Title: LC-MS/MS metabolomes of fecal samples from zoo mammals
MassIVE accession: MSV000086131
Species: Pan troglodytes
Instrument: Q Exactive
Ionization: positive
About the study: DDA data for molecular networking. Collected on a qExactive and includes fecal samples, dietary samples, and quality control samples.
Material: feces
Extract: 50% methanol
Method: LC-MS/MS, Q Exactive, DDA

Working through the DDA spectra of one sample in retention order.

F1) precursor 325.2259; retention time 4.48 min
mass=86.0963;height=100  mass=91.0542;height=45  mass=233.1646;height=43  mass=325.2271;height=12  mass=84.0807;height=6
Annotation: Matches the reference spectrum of Denatonium. Formula C21H29N2O, ion [M]+, structure CC[N+](CC)(CC(=O)Nc1c(C)cccc1C)Cc1ccccc1.
Peaks: 325.2271 precursor; 233.1646 C14H21N2O+ (loss of C7H8); 91.0542 C7H7+ benzyl/tropylium; 86.0963 C5H12N+; 84.0807 C5H10N+

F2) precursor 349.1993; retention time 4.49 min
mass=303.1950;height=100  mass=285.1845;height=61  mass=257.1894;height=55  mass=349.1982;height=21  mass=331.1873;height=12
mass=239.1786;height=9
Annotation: Ion C20H29O5+, likely [M+H]+ of C20H28O5; structure open. Estimated probability 0.96.
Ranked candidates for C20H28O5 [M+H]+: Gibberellin A53, C=C1CC23CC1(O)CCC2C1(C)CCCC(C)(C(=O)O)C1C3C(=O)O: 14%; C=C1C(=O)OC23CCC4C(C)(C(=O)O)CCCC4(C)C2CCC1(O)C3: 9%; not listed: 77%
Peaks: 349.1982 precursor; 303.1950 C19H27O3+ (loss of CH2O2); 285.1845 C19H25O2+ (loss of CH2O2 + H2O); 257.1894 C18H25O+ (loss of C2H4O4); 239.1786 C18H23+

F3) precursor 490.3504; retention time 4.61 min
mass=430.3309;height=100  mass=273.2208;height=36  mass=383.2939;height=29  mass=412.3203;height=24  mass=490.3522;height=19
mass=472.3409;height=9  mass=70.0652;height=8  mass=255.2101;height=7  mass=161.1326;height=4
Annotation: Composition C29H48NO5+; not identified further. Likely class: Steroids and steroid derivatives. Estimated probability 0.99.
Peaks: 490.3522 precursor; 472.3409 C29H46NO4+ (loss of H2O); 430.3309 C27H44NO3+ (loss of C2H4O2); 412.3203 C27H42NO2+ (loss of C2H6O3); 383.2939 C26H39O2+; 273.2208 C19H29O+; 255.2101 C19H27+; 161.1326 C12H17+; 70.0652 C4H8N+

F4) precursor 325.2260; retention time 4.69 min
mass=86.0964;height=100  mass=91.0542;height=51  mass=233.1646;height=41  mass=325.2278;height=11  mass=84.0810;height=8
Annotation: Composition C21H29N2O+; not identified further. Likely class: Carboxylic acids and derivatives. Estimated probability 1.00.
Peaks: 325.2278 precursor; 233.1646 C14H21N2O+ (loss of C7H8); 91.0542 C7H7+; 86.0964 C5H12N+; 84.0810 C5H10N+

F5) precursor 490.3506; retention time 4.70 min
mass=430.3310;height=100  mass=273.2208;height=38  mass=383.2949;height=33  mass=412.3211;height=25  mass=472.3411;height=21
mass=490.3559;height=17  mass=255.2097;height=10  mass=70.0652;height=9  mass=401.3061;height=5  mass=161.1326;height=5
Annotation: Composition C29H48NO5+; not identified further. Likely class: Steroids and steroid derivatives. Estimated probability 0.99.
Peaks: 490.3559 precursor; 472.3411 C29H46NO4+ (loss of H2O); 430.3310 C27H44NO3+ (loss of C2H4O2); 412.3211 C27H42NO2+ (loss of C2H6O3); 401.3061 C26H41O3+ (loss of C3H7NO2); 383.2949 C26H39O2+; 273.2208 C19H29O+; 255.2097 C19H27+; 161.1326 C12H17+; 70.0652 C4H8N+

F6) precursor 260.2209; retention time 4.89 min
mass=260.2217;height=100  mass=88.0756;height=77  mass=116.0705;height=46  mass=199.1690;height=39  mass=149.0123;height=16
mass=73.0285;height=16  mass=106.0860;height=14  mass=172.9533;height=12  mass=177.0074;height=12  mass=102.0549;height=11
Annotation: Ion C14H30NO3+, likely [M+H]+ of C14H29NO3; structure open. Estimated probability 0.97.
Ranked candidates for C14H29NO3 [M+H]+: N,N-bis(2-hydroxyethyl)decanamide, CCCCCCCCCC(=O)N(CCO)CCO: 41%; not listed: 59%
Peaks: 260.2217 precursor; 199.1690 C12H23O2+ (loss of C2H7NO); 116.0705 C5H10NO2+; 106.0860 C4H12NO2+; 102.0549 C4H8NO2+; 88.0756 C4H10NO+; 73.0285 C3H5O2+

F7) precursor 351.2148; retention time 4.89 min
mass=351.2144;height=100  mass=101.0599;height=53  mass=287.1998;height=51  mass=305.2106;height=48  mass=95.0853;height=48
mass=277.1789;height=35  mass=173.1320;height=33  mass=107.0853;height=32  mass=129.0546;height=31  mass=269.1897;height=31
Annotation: Composition C20H31O5+; not identified further. Estimated probability 0.99.
Peaks: 351.2144 precursor; 305.2106 C19H29O3+ (loss of CH2O2); 287.1998 C19H27O2+ (loss of CH2O2 + H2O); 277.1789 C17H25O3+ (loss of C3H6O2); 269.1897 C19H25O+ (loss of CH6O4); 173.1320 C13H17+; 129.0546 C6H9O3+; 107.0853 C8H11+; 101.0599 C5H9O2+; 95.0853 C7H11+

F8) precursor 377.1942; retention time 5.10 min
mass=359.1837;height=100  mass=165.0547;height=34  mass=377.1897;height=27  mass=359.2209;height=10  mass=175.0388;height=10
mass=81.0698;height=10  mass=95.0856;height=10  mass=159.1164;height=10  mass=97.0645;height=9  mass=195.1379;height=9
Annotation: Composition C21H29O6+; not identified further. Estimated probability 0.95.
Peaks: 359.1837 C21H27O5+ (loss of H2O); 195.1379 C12H19O2+; 175.0388 C10H7O3+; 165.0547 C9H9O3+; 159.1164 C12H15+; 97.0645 C6H9O+; 95.0856 C7H11+; 81.0698 C6H9+

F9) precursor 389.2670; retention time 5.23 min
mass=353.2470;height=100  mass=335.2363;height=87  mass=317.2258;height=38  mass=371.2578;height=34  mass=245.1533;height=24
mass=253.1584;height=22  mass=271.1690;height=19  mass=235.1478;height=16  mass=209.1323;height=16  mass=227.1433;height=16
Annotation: Composition C24H37O4+; not identified further. Likely class: Steroids and steroid derivatives. Estimated probability 1.00.
Peaks: 371.2578 C24H35O3+ (loss of H2O); 353.2470 C24H33O2+ (loss of 2 H2O); 335.2363 C24H31O+ (loss of 3 H2O); 317.2258 C24H29+ (loss of H8O4); 271.1690 C18H23O2+; 245.1533 C16H21O2+; 227.1433 C16H19O+; 209.1323 C16H17+

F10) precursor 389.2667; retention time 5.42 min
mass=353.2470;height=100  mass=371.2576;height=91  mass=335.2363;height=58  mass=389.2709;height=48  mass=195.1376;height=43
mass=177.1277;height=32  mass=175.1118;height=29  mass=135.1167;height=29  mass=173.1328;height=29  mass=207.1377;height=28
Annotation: Composition C24H37O4+; not identified further. Likely class: Steroids and steroid derivatives. Estimated probability 1.00.
Peaks: 389.2709 precursor; 371.2576 C24H35O3+ (loss of H2O); 353.2470 C24H33O2+ (loss of 2 H2O); 335.2363 C24H31O+ (loss of 3 H2O); 207.1377 C13H19O2+; 195.1376 C12H19O2+; 177.1277 C12H17O+; 175.1118 C12H15O+; 173.1328 C13H17+; 135.1167 C10H15+

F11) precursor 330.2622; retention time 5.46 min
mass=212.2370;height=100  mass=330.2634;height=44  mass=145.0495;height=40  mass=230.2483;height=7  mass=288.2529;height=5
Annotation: Ion C18H36NO4+, likely [M+H]+ of C18H35NO4; structure open. Estimated probability 0.97.
Peaks: 330.2634 precursor; 288.2529 C16H34NO3+ (loss of C2H2O); 230.2483 C14H32NO+; 212.2370 C14H30N+; 145.0495 C6H9O4+

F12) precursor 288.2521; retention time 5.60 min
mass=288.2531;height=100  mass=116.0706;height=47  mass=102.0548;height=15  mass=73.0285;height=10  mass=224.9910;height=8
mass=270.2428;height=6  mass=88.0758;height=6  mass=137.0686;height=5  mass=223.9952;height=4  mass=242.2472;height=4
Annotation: Ion C16H34NO3+, likely [M+H]+ of C16H33NO3; structure open. Likely class: Carboxylic acids and derivatives. Estimated probability 0.92.
Ranked candidates for C16H33NO3 [M+H]+: 2-(dodecylamino)-3-hydroxybutanoic acid, CCCCCCCCCCCCNC(C(=O)O)C(C)O: 11%; Lauryl diethanolamide, CCCCCCCCCCCC(=O)N(CCO)CCO: 8%; not listed: 81%
Peaks: 288.2531 precursor; 270.2428 C16H32NO2+ (loss of H2O); 242.2472 C15H32NO+ (loss of CH2O2); 116.0706 C5H10NO2+; 102.0548 C4H8NO2+; 88.0758 C4H10NO+; 73.0285 C3H5O2+

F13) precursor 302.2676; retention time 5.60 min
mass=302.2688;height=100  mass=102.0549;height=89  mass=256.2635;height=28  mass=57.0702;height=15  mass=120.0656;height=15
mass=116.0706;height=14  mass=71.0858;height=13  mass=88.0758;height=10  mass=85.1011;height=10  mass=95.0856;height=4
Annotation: Ion C17H36NO3+, likely [M+H]+ of C17H35NO3; structure open. Estimated probability 0.96.
Peaks: 302.2688 precursor; 256.2635 C16H34NO+ (loss of CH2O2); 120.0656 C4H10NO3+; 116.0706 C5H10NO2+; 102.0549 C4H8NO2+; 95.0856 C7H11+; 88.0758 C4H10NO+; 85.1011 C6H13+; 71.0858 C5H11+; 57.0702 C4H9+

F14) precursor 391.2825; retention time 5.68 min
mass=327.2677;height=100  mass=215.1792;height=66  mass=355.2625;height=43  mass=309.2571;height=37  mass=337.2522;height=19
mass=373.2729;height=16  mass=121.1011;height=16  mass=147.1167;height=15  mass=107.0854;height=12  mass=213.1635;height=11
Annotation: Putatively 12-Ketolithocholic acid (C24H38O4, [M+H]+): O=C(O)CCC(C)C1CCC2C3CCC4CC(O)CCC4(C)C3CC(=O)C12C.
Peaks: 373.2729 C24H37O3+ (loss of H2O); 355.2625 C24H35O2+ (loss of 2 H2O); 337.2522 C24H33O+ (loss of 3 H2O); 327.2677 C23H35O+ (loss of CH2O2 + H2O); 309.2571 C23H33+ (loss of CH6O4); 215.1792 C16H23+; 213.1635 C16H21+; 147.1167 C11H15+; 121.1011 C9H13+; 107.0854 C8H11+

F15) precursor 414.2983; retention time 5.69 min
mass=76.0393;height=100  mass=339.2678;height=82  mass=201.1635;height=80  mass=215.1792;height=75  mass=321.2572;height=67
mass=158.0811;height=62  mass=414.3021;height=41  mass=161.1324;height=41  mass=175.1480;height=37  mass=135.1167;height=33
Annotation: Composition C26H40NO3+; not identified further. Likely class: Steroids and steroid derivatives. Estimated probability 1.00.
Peaks: 414.3021 precursor; 339.2678 C24H35O+ (loss of C2H5NO2); 321.2572 C24H33+ (loss of C2H7NO3); 215.1792 C16H23+; 201.1635 C15H21+; 175.1480 C13H19+; 161.1324 C12H17+; 158.0811 C7H12NO3+; 135.1167 C10H15+; 76.0393 C2H6NO2+

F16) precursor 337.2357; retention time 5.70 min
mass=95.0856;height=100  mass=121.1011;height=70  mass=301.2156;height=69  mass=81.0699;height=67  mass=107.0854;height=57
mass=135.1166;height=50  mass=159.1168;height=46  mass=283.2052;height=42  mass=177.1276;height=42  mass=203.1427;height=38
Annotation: Composition C20H33O4+; not identified further. Estimated probability 1.00.
Peaks: 301.2156 C20H29O2+ (loss of 2 H2O); 283.2052 C20H27O+ (loss of 3 H2O); 203.1427 C14H19O+; 177.1276 C12H17O+; 159.1168 C12H15+; 135.1166 C10H15+; 121.1011 C9H13+; 107.0854 C8H11+; 95.0856 C7H11+; 81.0699 C6H9+

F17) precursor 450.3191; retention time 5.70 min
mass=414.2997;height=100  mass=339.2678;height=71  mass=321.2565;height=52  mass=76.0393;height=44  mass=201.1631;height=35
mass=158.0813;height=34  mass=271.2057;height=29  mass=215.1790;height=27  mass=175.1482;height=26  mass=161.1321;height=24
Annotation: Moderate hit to Glycoursodeoxycholic acid, CC(CCC(=O)NCC(=O)O)C1CCC2C3C(O)CC4CC(O)CCC4(C)C3CCC12C; C26H43NO5 as [M+H]+. The formula is firmer than the structure. The isomer glycodeoxycholic acid (CC(CCC(=O)NCC(=O)O)C1CCC2C3CCC4CC(O)CCC4(C)C3CC(O)C12C) fits about as well.
Peaks: 414.2997 C26H40NO3+ (loss of 2 H2O); 339.2678 C24H35O+; 321.2565 C24H33+; 215.1790 C16H23+; 201.1631 C15H21+; 175.1482 C13H19+; 161.1321 C12H17+; 158.0813 C7H12NO3+; 76.0393 C2H6NO2+

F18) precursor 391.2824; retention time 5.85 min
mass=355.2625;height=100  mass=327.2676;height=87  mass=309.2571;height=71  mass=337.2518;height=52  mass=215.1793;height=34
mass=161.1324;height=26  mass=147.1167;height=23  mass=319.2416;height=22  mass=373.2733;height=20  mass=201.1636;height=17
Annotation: [M+H]+, C24H38O4, CC(CCC(=O)O)C1CCC2C3CCC4CC(O)CCC4(C)C3CC(=O)C12C, 12-Ketolithocholic acid [level 2].
Peaks: 373.2733 C24H37O3+ (loss of H2O); 355.2625 C24H35O2+ (loss of 2 H2O); 337.2518 C24H33O+ (loss of 3 H2O); 327.2676 C23H35O+ (loss of CH2O2 + H2O); 319.2416 C24H31+ (loss of H8O4); 309.2571 C23H33+ (loss of CH6O4); 215.1793 C16H23+; 201.1636 C15H21+; 161.1324 C12H17+; 147.1167 C11H15+

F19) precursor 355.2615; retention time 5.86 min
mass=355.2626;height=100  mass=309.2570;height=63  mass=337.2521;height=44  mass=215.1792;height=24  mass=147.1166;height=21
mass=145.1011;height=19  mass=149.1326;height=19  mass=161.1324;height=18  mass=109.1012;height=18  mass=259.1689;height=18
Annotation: Composition C24H35O2+; not identified further. Possibly formed in the source. Estimated probability 1.00.
Peaks: 355.2626 precursor; 337.2521 C24H33O+ (loss of H2O); 309.2570 C23H33+ (loss of CH2O2); 259.1689 C17H23O2+ (loss of C7H12); 215.1792 C16H23+; 161.1324 C12H17+; 149.1326 C11H17+; 147.1166 C11H15+; 145.1011 C11H13+; 109.1012 C8H13+

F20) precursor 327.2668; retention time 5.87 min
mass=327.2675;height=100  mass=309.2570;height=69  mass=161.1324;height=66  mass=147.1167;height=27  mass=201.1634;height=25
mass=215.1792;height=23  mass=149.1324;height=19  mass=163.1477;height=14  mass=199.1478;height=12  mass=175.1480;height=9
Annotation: Composition C23H35O+; not identified further. Likely class: Steroids and steroid derivatives. Estimated probability 1.00.
Peaks: 327.2675 precursor; 309.2570 C23H33+ (loss of H2O); 215.1792 C16H23+; 201.1634 C15H21+; 199.1478 C15H19+; 175.1480 C13H19+; 163.1477 C12H19+; 161.1324 C12H17+; 149.1324 C11H17+; 147.1167 C11H15+

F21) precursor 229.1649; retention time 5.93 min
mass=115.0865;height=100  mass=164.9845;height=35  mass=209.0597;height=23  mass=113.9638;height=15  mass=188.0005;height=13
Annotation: Composition C10H21N4O2+; not identified further. Estimated probability 0.99.
Peaks: 115.0865 C5H11N2O+

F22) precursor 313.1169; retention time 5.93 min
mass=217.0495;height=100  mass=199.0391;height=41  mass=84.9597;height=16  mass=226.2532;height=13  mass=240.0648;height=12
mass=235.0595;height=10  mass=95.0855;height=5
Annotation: Ion C17H17N2O4+; neutral C17H16N2O4, RDBE 11; structure open.
Peaks: 240.0648 C14H10NO3+ (loss of C3H7NO); 217.0495 C12H9O4+ (loss of C5H8N2); 199.0391 C12H7O3+; 95.0855 C7H11+

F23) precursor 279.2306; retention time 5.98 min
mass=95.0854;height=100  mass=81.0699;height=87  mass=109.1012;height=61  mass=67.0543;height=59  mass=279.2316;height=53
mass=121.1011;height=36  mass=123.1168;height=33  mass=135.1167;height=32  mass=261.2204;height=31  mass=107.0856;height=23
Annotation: Composition C18H31O2+; not identified further. Likely class: Fatty Acyls. Estimated probability 1.00.
Peaks: 279.2316 precursor; 261.2204 C18H29O+ (loss of H2O); 135.1167 C10H15+; 123.1168 C9H15+; 121.1011 C9H13+; 109.1012 C8H13+; 107.0856 C8H11+; 95.0854 C7H11+; 81.0699 C6H9+; 67.0543 C5H7+

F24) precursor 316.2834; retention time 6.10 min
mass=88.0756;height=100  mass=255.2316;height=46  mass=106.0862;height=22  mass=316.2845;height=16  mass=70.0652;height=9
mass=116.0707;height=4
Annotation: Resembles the [M+H]+ spectrum of Lauryl diethanolamide (CCCCCCCCCCCC(=O)N(CCO)CCO, m/z 288.2533); the precursor differs by +C2H4. Ion C18H38NO3+, neutral C18H37NO3. Likely change: C2H4 more (chain two carbons longer, or two methyls). Treat the relationship as a lead only.
Peaks: 316.2845 precursor; 255.2316 C16H31O2+ (loss of C2H7NO); 106.0862 C4H12NO2+; 88.0756 C4H10NO+; 70.0652 C4H8N+

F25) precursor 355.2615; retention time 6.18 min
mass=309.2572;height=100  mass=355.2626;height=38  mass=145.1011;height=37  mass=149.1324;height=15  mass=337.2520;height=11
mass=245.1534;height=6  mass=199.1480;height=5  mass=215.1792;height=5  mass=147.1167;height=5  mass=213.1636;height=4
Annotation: Composition C24H35O2+; not identified further. Possibly formed in the source. Estimated probability 1.00.
Peaks: 355.2626 precursor; 337.2520 C24H33O+ (loss of H2O); 309.2572 C23H33+ (loss of CH2O2); 245.1534 C16H21O2+; 215.1792 C16H23+; 213.1636 C16H21+; 199.1480 C15H19+; 149.1324 C11H17+; 147.1167 C11H15+; 145.1011 C11H13+

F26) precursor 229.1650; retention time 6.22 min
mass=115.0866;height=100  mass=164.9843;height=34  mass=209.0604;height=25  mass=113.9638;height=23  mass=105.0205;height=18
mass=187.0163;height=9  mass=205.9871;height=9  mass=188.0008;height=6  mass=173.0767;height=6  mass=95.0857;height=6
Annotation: Composition C10H21N4O2+; not identified further. Estimated probability 0.99.
Peaks: 115.0866 C5H11N2O+; 95.0857 C7H11+

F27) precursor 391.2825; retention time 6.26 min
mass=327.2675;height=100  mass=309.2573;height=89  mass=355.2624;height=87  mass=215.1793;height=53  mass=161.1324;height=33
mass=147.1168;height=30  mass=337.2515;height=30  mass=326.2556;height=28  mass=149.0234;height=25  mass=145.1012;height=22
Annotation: C24H38O4, [M+H]+: 12-Ketolithocholic acid or an isomer (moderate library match). CC(CCC(=O)O)C1CCC2C3CCC4CC(O)CCC4(C)C3CC(=O)C12C. Class: Steroids and steroid derivatives.
Peaks: 355.2624 C24H35O2+ (loss of 2 H2O); 337.2515 C24H33O+ (loss of 3 H2O); 327.2675 C23H35O+ (loss of CH2O2 + H2O); 309.2573 C23H33+ (loss of CH6O4); 215.1793 C16H23+; 161.1324 C12H17+; 147.1168 C11H15+; 145.1012 C11H13+

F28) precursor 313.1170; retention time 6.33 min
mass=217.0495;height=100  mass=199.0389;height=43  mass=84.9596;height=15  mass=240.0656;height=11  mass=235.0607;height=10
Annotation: Formula C17H16N2O4 ([M+H]+), rings plus double bonds: 11. No structure assigned.
Peaks: 240.0656 C14H10NO3+ (loss of C3H7NO); 217.0495 C12H9O4+ (loss of C5H8N2); 199.0389 C12H7O3+

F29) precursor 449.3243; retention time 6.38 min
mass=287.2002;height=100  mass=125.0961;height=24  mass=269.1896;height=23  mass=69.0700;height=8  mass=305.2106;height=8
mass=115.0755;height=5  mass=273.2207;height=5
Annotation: Ion C27H45O5+, likely [M+H]+ of C27H44O5; structure open. Estimated probability 0.97.
Ranked candidates for C27H44O5 [M+H]+: Agigenin, CC1CCC2(OC1)OC1CC3C4CC(O)C5CC(O)C(O)CC5(C)C4CCC3(C)C1C2C: 19%; CC1CCC2(OC1)OC1CC3C4CC(O)C5CC(O)CC(O)C5(C)C4CCC3(C)C1C2C: 7%; Digitogenin, CC1CCC2(OC1)OC1C(O)C3C4CCC5CC(O)C(O)CC5(C)C4CCC3(C)C1C2C: 6%; CC1CCC2(OC1)OC1CC3C4CCC5CC(O)CCC5(C)C4C(O)C(O)C3(C)C1C2C: 6%; Tokorogenin, CC1CCC2(OC1)OC1CC3C4CCC5CC(O)C(O)C(O)C5(C)C4CCC3(C)C1C2C: 4%; not listed: 58%
Peaks: 305.2106 C19H29O3+; 287.2002 C19H27O2+; 273.2207 C19H29O+; 125.0961 C8H13O+; 115.0755 C6H11O2+; 69.0700 C5H9+

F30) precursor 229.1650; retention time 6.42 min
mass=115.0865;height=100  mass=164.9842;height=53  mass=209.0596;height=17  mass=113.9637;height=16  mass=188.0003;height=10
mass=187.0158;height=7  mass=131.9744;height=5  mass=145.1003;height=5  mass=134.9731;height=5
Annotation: Composition C10H21N4O2+; not identified further. Estimated probability 0.99.
Peaks: 115.0865 C5H11N2O+
